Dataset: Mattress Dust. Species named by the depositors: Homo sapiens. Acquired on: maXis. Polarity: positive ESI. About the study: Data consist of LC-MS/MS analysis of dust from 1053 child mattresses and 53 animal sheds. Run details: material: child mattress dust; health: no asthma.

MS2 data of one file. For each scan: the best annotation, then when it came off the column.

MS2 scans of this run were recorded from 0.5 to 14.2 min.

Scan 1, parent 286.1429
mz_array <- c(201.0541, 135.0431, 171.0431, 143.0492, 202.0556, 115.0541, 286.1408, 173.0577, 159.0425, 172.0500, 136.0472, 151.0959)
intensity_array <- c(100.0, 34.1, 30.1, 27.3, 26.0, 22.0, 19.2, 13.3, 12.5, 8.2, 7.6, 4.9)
annotation <- c("C12H9O3+ (loss of C5H11N)", "C8H7O2+", "C11H7O2+", "C10H7O+", NA, "C9H7+", "C17H20NO3+ (precursor)", "C11H9O2+", "C10H7O2+", NA, NA, NA)
Scan 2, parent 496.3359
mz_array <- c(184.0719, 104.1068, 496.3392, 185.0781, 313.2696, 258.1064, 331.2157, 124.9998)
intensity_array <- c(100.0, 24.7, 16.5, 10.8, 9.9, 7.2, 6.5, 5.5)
annotation <- c("C5H15NO4P+", "C5H14NO+", "C24H51NO7P+ (precursor)", NA, NA, NA, NA, "C2H6O4P+")
Scan 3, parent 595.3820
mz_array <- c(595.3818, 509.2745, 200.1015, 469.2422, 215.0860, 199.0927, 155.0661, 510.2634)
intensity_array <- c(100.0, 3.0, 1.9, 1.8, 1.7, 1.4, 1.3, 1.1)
annotation <- c("C33H55O9+ (precursor)", "C27H41O9+ (loss of C6H14)", NA, "C24H37O9+", "C17H11+", NA, NA, NA)
Scan 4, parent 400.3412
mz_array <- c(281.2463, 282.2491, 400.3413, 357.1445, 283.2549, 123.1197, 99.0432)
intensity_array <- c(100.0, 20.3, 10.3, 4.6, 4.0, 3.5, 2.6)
annotation <- c("C18H33O2+", NA, "C23H46NO4+ (precursor)", NA, NA, NA, NA)
Scan 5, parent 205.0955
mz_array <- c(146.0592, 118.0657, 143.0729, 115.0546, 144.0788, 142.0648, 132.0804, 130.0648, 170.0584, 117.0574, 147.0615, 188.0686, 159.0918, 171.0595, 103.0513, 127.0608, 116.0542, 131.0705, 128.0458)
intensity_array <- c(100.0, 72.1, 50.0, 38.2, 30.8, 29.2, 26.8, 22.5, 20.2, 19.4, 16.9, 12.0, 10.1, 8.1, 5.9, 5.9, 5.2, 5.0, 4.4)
annotation <- c("C9H8NO+ (loss of C2H5NO)", "C8H8N+ (loss of C3H5NO2)", NA, "C9H7+ (loss of C2H6N2O2)", "C10H10N+ (loss of CH3NO2)", "C10H8N+ (loss of CH5NO2)", "C9H10N+ (loss of C2H3NO2)", "C9H8N+ indolylmethyl (quinolinium)", "C11H8NO+ (loss of H2O + NH3)", NA, NA, "C11H10NO2+ (loss of NH3)", "C10H11N2+ tryptophan immonium", NA, NA, NA, NA, NA, NA)
Scan 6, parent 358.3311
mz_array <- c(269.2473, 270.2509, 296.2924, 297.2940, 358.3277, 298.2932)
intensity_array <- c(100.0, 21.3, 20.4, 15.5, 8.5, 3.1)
annotation <- c("C17H33O2+ (loss of C4H11NO)", NA, "C19H38NO+ (loss of C2H6O2)", NA, "C21H44NO3+ (precursor)", NA)
Scan 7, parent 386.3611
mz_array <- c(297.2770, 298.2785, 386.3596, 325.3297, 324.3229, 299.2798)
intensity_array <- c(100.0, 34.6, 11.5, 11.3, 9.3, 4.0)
annotation <- c("C19H37O2+ (loss of C4H11NO)", NA, "C23H48NO3+ (precursor)", NA, "C21H42NO+ (loss of C2H6O2)", NA)
Scan 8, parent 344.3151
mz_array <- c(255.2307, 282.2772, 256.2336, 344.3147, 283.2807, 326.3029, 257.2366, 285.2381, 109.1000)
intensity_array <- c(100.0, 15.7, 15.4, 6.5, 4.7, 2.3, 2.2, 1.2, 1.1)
annotation <- c("C16H31O2+ (loss of C4H11NO)", "C18H36NO+ (loss of C2H6O2)", NA, "C20H42NO3+ (precursor)", NA, NA, NA, NA, NA)
Scan 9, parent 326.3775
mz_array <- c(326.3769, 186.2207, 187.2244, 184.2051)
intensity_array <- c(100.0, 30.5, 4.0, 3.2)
annotation <- c("C22H48N+ (precursor)", "C12H28N+", NA, "C12H26N+")
Scan 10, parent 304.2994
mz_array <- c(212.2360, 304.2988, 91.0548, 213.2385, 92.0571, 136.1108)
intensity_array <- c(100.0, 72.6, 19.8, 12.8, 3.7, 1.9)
annotation <- c("C14H30N+ (loss of C7H8)", "C21H38N+ (precursor)", "C7H7+", NA, NA, NA)
Scan 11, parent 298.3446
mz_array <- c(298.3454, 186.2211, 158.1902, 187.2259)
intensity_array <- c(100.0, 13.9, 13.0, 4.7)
annotation <- c("C20H44N+ (precursor)", "C12H28N+", "C10H24N+", NA)
Scan 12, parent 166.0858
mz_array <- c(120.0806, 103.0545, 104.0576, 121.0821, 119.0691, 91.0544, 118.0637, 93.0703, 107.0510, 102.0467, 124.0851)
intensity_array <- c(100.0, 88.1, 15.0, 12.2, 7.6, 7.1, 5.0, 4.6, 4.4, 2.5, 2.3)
annotation <- c("C8H10N+ phenylalanine immonium", "C8H7+ (loss of CH5NO2)", NA, NA, NA, "C7H7+ benzyl/tropylium", "C8H8N+ (loss of CH4O2)", "C7H9+ (loss of C2H3NO2)", NA, NA, NA)

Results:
1 (286.1429): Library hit: Piperine; C17H19NO3; [M+H]+; O=C(C=CC=Cc1ccc2c(c1)OCO2)N1CCCCC1. (Alkaloids and derivatives). Retention time: 6.3 min.
2 (496.3359): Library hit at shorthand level: LPC 16:0 | C24H51NO7P | [M]+. Retention time: 7.6 min.
3 (595.3820): Composition C33H55O9+; not identified further. (p = 0.91). Retention time: 8.2 min.
Structure candidates for C33H54O9 [M+H]+, most likely first: 0.10 CC(C)CCC(O)C(C)C1C(OC2OC(CO)C(O)C(O)C2O)CC2C3CC=C4CC(O)CCC4(C)C3CC(=O)C21C | 0.90 something else
4 (400.3412): Likely formula C23H46NO4 ([M]+, ion C23H46NO4+). Retention time: 7.4 min.
Structure candidates for C23H46NO4 [M]+, most likely first: 0.25 CCCCCCC=CCCCCCCCC(=O)OCC[N+](C)(CCO)CCO | 0.09 2-[(3S)-3-acetyloxyhexadecanoyl]oxyethyl-trimethylazanium, CCCCCCCCCCCCCC(CC(=O)OCC[N+](C)(C)C)OC(C)=O | 0.66 something else
5 (205.0955): Putatively Tryptophan (C11H12N2O2, [M+H]+): NC(Cc1c[nH]c2ccccc12)C(=O)O. (Indoles and derivatives). Retention time: 1.2 min.
6 (358.3311): Composition C21H44NO3+; not identified further. Class: Fatty Acyls. Retention time: 7.6 min.
7 (386.3611): Composition C23H48NO3+; not identified further. Class: Fatty Acyls. Retention time: 8.4 min.
8 (344.3151): Best ion formula, uncertain: C20H42NO3+. Retention time: 7.3 min.
9 (326.3775): Didecyl-dimethylammonium, CCCCCCCCCC[N+](C)(C)CCCCCCCCCC or a close isomer (C22H48N, [M]+). Class: Organonitrogen compounds. Retention time: 8.6 min.
Structure candidates for C22H48N [M]+, most likely first: 0.96 Didecyl-dimethylammonium, CCCCCCCCCC[N+](C)(C)CCCCCCCCCC | 0.04 something else
10 (304.2994): Benzododecinium, CCCCCCCCCCCC[N+](C)(C)Cc1ccccc1 or a close isomer (C21H38N, [M]+). Class: Benzene and substituted derivatives. Retention time: 7.4 min.
Structure candidates for C21H38N [M]+, most likely first: 0.97 Benzododecinium, CCCCCCCCCCCC[N+](C)(C)Cc1ccccc1 | 0.03 something else
11 (298.3446): Composition C20H44N+; not identified further. Class: Organonitrogen compounds. Retention time: 7.9 min.
12 (166.0858): Phenylalanine, C9H11NO2, [M+H]+, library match (level 2). SMILES NC(Cc1ccccc1)C(=O)O. Retention time: 0.6 min.
